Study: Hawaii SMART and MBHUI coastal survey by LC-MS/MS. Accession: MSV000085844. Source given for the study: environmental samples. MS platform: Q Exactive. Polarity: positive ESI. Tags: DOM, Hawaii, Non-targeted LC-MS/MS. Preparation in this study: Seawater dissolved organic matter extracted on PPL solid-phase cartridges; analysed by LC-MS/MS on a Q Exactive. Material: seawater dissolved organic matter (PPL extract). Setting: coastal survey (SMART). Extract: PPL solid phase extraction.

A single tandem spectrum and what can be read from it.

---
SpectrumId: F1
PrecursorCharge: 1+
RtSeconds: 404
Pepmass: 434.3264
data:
  434.3283: 100  # C26H44NO4+ precursor
  98.0969: 18  # C6H12N+
  112.1125: 11  # C7H14N+
  402.3064: 2
  370.2754: 2  # C24H36NO2+ (C2H8O2 lost)
  193.0864: 2  # C11H13O3+
  138.1277: 2  # C9H16N+
  404.3190: 2
  105.0703: 2  # C8H9+
  222.2214: 2  # C15H28N+
  81.0704: 2  # C6H9+
  164.1434: 1  # C11H18N+
  145.1014: 1  # C11H13+
  178.1590: 1  # C12H20N+
  192.1747: 1  # C13H22N+
  107.0859: 1  # C8H11+
  326.2867: 1
  416.2402: 1
  119.0858: 1  # C9H11+
  95.0859: 1  # C7H11+
  133.1013: 1  # C10H13+
  399.1820: 1
ID: Composition C26H44NO4+; not identified further. Estimated probability 0.94.
